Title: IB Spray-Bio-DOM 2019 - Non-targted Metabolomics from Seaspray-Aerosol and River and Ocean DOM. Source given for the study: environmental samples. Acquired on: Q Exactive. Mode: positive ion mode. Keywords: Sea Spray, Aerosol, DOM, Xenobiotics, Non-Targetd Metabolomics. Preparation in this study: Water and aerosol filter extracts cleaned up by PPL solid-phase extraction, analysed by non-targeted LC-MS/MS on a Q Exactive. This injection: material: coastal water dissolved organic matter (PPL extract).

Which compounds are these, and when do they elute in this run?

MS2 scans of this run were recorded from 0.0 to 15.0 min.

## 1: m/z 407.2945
407.2958, 9999 [C28H39O2+ (precursor)]
199.1119, 3811 [C14H15O+]
173.0962, 3327 [C12H13O+]
389.2838, 3032 [C28H37O+ loss of H2O]
149.0235, 2846
237.1278, 2724 [C17H17O+]
265.1589, 2605 [C19H21O+]
83.0857, 1808 [C6H11+]
281.1537, 1618 [C19H21O2+]
263.1437, 1235 [C19H19O+]
95.0856, 1155 [C7H11+]
107.0857, 1032 [C8H11+]
109.1011, 987 [C8H13+]
81.0700, 949 [C6H9+]
225.1272, 886 [C16H17O+]
183.1168, 801 [C14H15+]
121.1012, 749 [C9H13+]
171.0807, 748 [C12H11O+]
213.1283, 740 [C15H17O+]
123.1169, 734 [C9H15+]
264.1519, 662 [C19H20O+•]
227.1438, 644 [C16H19O+]
125.1327, 588 [C9H17+]
93.0703, 577 [C7H9+]
291.1756, 547
239.1442, 526 [C17H19O+]
119.0859, 518 [C9H11+]
283.1703, 478 [C19H23O2+]
Annotation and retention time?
The ion is C28H39O2+. RT = 11.2 min

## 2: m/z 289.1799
289.1801, 9999 [C18H25O3+ (precursor)]
271.1692, 5732 [C18H23O2+ loss of H2O]
149.0598, 3574 [C9H9O2+]
229.1590, 1571 [C16H21O+ loss of C2H4O2]
121.1012, 1507 [C9H13+]
191.1067, 1487 [C12H15O2+ loss of C6H10O]
187.1119, 1473
109.0649, 1450
151.0756, 1410
95.0856, 1313 [C7H11+]
243.1749, 1310 [C17H23O+ loss of CH2O2]
159.1171, 1285 [C12H15+]
119.0856, 1254 [C9H11+]
173.0963, 1244 [C12H13O+]
189.1273, 1218 [C13H17O+]
145.1012, 1189 [C11H13+]
109.1012, 1157 [C8H13+]
171.1171, 1155 [C13H15+]
157.1013, 1102 [C12H13+]
107.0857, 1069 [C8H11+]
133.1012, 1022 [C10H13+]
229.1233, 1022
149.0963, 1020 [C10H13O+]
93.0700, 1002 [C7H9+]
185.1328, 949 [C14H17+]
169.1013, 890 [C13H13+]
271.1342, 884
213.1276, 883 [C15H17O+ loss of C3H8O2]
Identity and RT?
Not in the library, but it fragments like 3,8,12,16-tetramethyl-7,18-dioxatricyclo[13.3.0.06,8]octadeca-2,11,15-trien-17-one (CC1=CCCC2(C)OC2CCC(C)=CC2OC(=O)C(C)=C2CC1) offset by -28.0313 = -C2H4. That gives C18H24O3 ([M+H]+). The formula is firmer than the structure. RT = 9.0 min

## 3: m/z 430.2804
221.1175, 9999 [C13H17O3+]
85.0286, 8788 [C4H5O2+]
395.2432, 8710 [C22H35O6+ loss of H2O + NH3]
219.0865, 2666 [C9H15O6+]
175.1118, 2079 [C12H15O+]
277.1801, 2030
203.1066, 993 [C13H15O2+]
413.2537, 869 [C22H37O7+ loss of NH3]
83.0493, 595 [C5H7O+]
161.0962, 539 [C11H13O+]
101.0597, 361
Identity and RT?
The ion is C22H40NO7+. RT = 8.7 min

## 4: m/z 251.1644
251.1643, 9999 [C15H23O3+ (precursor)]
119.0856, 2727 [C9H11+]
233.1536, 1564 [C15H21O2+ loss of H2O]
191.1432, 1074 [C13H19O+ loss of C2H4O2]
145.1012, 1007 [C11H13+]
187.1483, 985
219.1378, 898
133.1012, 865 [C10H13+]
191.1067, 851 [C12H15O2+ loss of C3H8O]
107.0856, 828 [C8H11+]
121.1013, 795 [C9H13+]
81.0701, 742 [C6H9+]
177.1274, 731 [C12H17O+ loss of C3H6O2]
109.1013, 698 [C8H13+]
163.0755, 673 [C10H11O2+ loss of C5H12O]
233.1175, 668
95.0856, 663 [C7H11+]
147.1170, 632 [C11H15+]
173.1327, 624 [C13H17+ loss of C2H6O3]
159.1169, 622 [C12H15+ loss of C3H8O3]
205.1587, 614 [C14H21O+ loss of CH2O2]
131.0855, 594 [C10H11+]
105.0700, 591 [C8H9+]
149.0961, 588 [C10H13O+]
177.0914, 586 [C11H13O2+ loss of C4H10O]
205.1225, 545
123.1167, 542 [C9H15+]
135.0805, 541 [C9H11O+]
Which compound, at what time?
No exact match. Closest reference: Walleminone, C=C1CC(O)C(O)C(C)C(=O)CC2C1CC2(C)C ([M+H-H2O]+ 235.1693), shifted by +15.9949 (+O). That gives C15H23O3+. The scaffold is a hypothesis. RT = 8.6 min

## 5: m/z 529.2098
292.0948, 9999 [C16H15NNaO3+]
529.2103, 3396 [C32H30N2NaO4+ (precursor)]
238.1228, 2170 [C16H16NO+]
260.1049, 1416 [C16H15NNaO+]
117.0700, 942 [C9H9+]
105.0333, 656 [C7H5O+]
95.0856, 608
388.2929, 568
109.1013, 500
81.0700, 494
237.1113, 455
107.0860, 447
119.0858, 427
133.1011, 399
91.0542, 368 [C7H7+]
121.1014, 357
209.1173, 349
79.0545, 335
95.0492, 333 [C6H7O+]
93.0701, 329
105.0701, 327
122.0601, 322 [C7H8NO+]
147.1169, 312
109.0652, 309
97.0650, 309
145.1014, 302
Which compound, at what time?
Level 3: C32H30N2O4 | [M+Na]+ | Asperphenamate or isomer | c1ccccc1C(=O)NC(Cc1ccccc1)C(=O)OCC(Cc1ccccc1)NC(=O)c1ccccc1. (Organic acids and derivatives > Carboxylic acids and derivatives). RT = 10.2 min

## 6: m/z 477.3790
377.3418, 9999 [C25H45O2+]
95.0856, 6113 [C7H11+]
81.0701, 4765 [C6H9+]
109.1013, 4448 [C8H13+]
121.1013, 3237 [C9H13+]
135.1169, 2162 [C10H15+]
93.0700, 2049 [C7H9+]
359.3314, 1998 [C25H43O+]
127.1118, 1987 [C8H15O+]
107.0856, 1925 [C8H11+]
97.1013, 1863 [C7H13+]
83.0857, 1717 [C6H11+]
423.3473, 1599 [C26H47O4+ loss of 3 H2O]
123.1170, 1589 [C9H15+]
405.3372, 1442 [C26H45O3+ loss of H8O4]
175.1483, 1312 [C13H19+]
149.1325, 1256 [C11H17+]
119.0856, 1160 [C9H11+]
133.1012, 1146 [C10H13+]
163.1482, 1078 [C12H19+]
225.1853, 1037 [C14H25O2+]
79.0546, 930 [C6H7+]
147.1169, 916 [C11H15+]
131.0858, 778 [C10H11+]
137.1326, 770 [C10H17+]
105.0700, 768 [C8H9+]
97.0648, 754 [C6H9O+]
111.0806, 718 [C7H11O+]
Which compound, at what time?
Likely formula C26H52O7 ([M+H]+, ion C26H53O7+). RT = 9.4 min

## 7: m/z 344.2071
201.1123, 9999 [C10H17O4+]
99.0441, 3615 [C5H7O2+]
183.1018, 2429 [C10H15O3+]
281.1756, 1069 [C16H25O4+ loss of CH5NO2]
183.1376, 741 [C11H19O2+]
127.0754, 467 [C7H11O2+]
155.1067, 441 [C9H15O2+]
What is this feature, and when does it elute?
The ion is C17H30NO6+. RT = 9.4 min

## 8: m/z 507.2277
238.1228, 9999 [C16H16NO+]
105.0335, 5361 [C7H5O+ benzoyl]
117.0699, 2810 [C9H9+]
256.1333, 2339 [C16H18NO2+]
224.1071, 1758 [C15H14NO+]
122.0601, 932 [C7H8NO+]
134.0965, 681 [C9H12N+]
91.0542, 393 [C7H7+ benzyl/tropylium]
Annotation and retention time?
C32H30N2O4, seen as [M+H]+. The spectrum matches Asperphenamate, O=C(NC(COC(=O)C(Cc1ccccc1)NC(=O)c1ccccc1)Cc1ccccc1)c1ccccc1 (MSI level 2). Class: Carboxylic acids and derivatives. RT = 10.1 min

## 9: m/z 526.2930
385.2742, 9999 [C25H37O3+]
184.0735, 4702 [C5H15NO4P+]
508.3636, 4599
93.0700, 3733 [C7H9+]
81.0701, 3288 [C6H9+]
91.0543, 3198 [C7H7+]
79.0545, 3029 [C6H7+]
105.0700, 2783 [C8H9+]
119.0856, 2700 [C9H11+]
95.0856, 2372 [C7H11+]
131.0856, 2253 [C10H11+]
107.0856, 2097 [C8H11+]
133.1013, 1996 [C10H13+]
266.2118, 1761 [C16H28NO2+]
145.1013, 1719 [C11H13+]
117.0698, 1615 [C9H9+]
526.2966, 1496 [C27H45NO7P+ (precursor)]
121.1011, 1489 [C9H13+]
354.2806, 1357
159.1168, 1257 [C12H15+]
98.9844, 1223 [H4O4P+]
171.1170, 1194 [C13H15+]
157.1016, 1191 [C12H13+]
147.1172, 1133 [C11H15+]
109.1013, 1071 [C8H13+]
129.0700, 1039 [C10H9+]
95.0492, 991 [C6H7O+]
205.1226, 987 [C13H17O2+]
Annotation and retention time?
The ion is C27H45NO7P+. Class: Glycerophospholipids. RT = 10.0 min

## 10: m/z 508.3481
215.1281, 9999 [C11H19O4+]
229.1437, 3174 [C12H21O4+]
303.1805, 2863 [C15H27O6+]
139.1118, 1000 [C9H15O+]
125.0962, 929 [C8H13O+]
184.0735, 876
120.0809, 809
201.1121, 785 [C10H17O4+]
97.1013, 753 [C7H13+]
199.1327, 679 [C11H19O3+]
183.1381, 674 [C11H19O2+]
86.0965, 480
289.2014, 453 [C15H29O5+]
121.1013, 426 [C9H13+]
171.1380, 417 [C10H19O2+]
259.1537, 408 [C13H23O5+]
81.0701, 399
107.0856, 371
93.0700, 348
197.1171, 342
203.1273, 328
95.0856, 319
What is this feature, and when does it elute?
Likely formula C25H46O9 ([M+NH4]+, ion C25H50NO9+). RT = 10.0 min

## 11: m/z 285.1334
107.0492, 9999 [C7H7O+]
267.1213, 6332
240.2324, 2314
83.0493, 1903 [C5H7O+]
101.0598, 1487 [C5H9O2+]
95.0855, 1432 [C7H11+]
183.1168, 1357
119.0855, 1304 [C9H11+]
81.0701, 1227 [C6H9+]
157.1013, 1185 [C12H13+]
107.0855, 1131 [C8H11+]
197.1325, 1128
121.1012, 1023 [C9H13+]
109.1012, 1021 [C8H13+]
225.1291, 998
133.1013, 980 [C10H13+]
267.1745, 958
145.1016, 922 [C11H13+]
93.0699, 914 [C7H9+]
159.0806, 890 [C11H11O+]
239.1440, 884
225.1643, 847
105.0700, 829 [C8H9+]
169.1010, 818 [C13H13+]
171.1169, 817 [C13H15+]
109.0650, 796 [C7H9O+]
143.0856, 795 [C11H11+]
173.0960, 754 [C12H13O+]
What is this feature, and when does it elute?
Likely formula C14H20O6 ([M+H]+, ion C14H21O6+). RT = 9.4 min

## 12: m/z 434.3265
112.1121, 9999 [C7H14N+]
434.3277, 6088 [C26H44NO4+ (precursor)]
416.3165, 2235 [C26H42NO3+ loss of H2O]
240.2687, 883 [C16H34N+]
177.1275, 350
398.3062, 334
93.0700, 303
Annotation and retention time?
The ion is C26H44NO4+. Class: Steroids and steroid derivatives. RT = 10.2 min

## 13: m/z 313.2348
313.2361, 9999 [C16H34NaO4+ (precursor)]
127.0754, 2485 [C7H11O2+]
113.0598, 1366 [C6H9O2+]
109.1013, 844 [C8H13+]
229.1433, 665
95.0856, 578 [C7H11+]
155.1068, 565 [C9H15O2+]
263.1640, 549
81.0701, 499 [C6H9+]
268.2640, 487
197.1175, 440
83.0857, 355 [C6H11+]
137.0963, 265 [C9H13O+]
93.0699, 264 [C7H9+]
107.0856, 241 [C8H11+]
121.1016, 240 [C9H13+]
133.1014, 232 [C10H13+]
119.0855, 228 [C9H11+]
215.1271, 225
97.1011, 225 [C7H13+]
109.0647, 214 [C7H9O+]
105.0700, 207 [C8H9+]
85.1012, 201 [C6H13+]
171.1169, 198
147.1168, 197 [C11H15+]
159.1170, 196
253.1579, 191
295.1697, 182
What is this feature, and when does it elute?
Likely formula C16H34O4 ([M+Na]+, ion C16H34NaO4+). Class: Organooxygen compounds. Another ion of the same compound would help confirm this. RT = 10.4 min

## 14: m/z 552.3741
215.1282, 9999 [C11H19O4+]
229.1438, 3479 [C12H21O4+]
347.2069, 1783 [C17H31O7+]
139.1119, 1136 [C9H15O+]
201.1123, 940 [C10H17O4+]
125.0962, 857 [C8H13O+]
259.1541, 849 [C13H23O5+]
184.0736, 847
97.1012, 656 [C7H13+]
183.1380, 644 [C11H19O2+]
199.1329, 567 [C11H19O3+]
121.1014, 509 [C9H13+]
197.1174, 432 [C11H17O3+]
171.1382, 417 [C10H19O2+]
81.0701, 373
303.1806, 346
107.0855, 306
95.0856, 302
93.0700, 301
Identity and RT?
Likely formula C27H50O10 ([M+NH4]+, ion C27H54NO10+). RT = 10.0 min
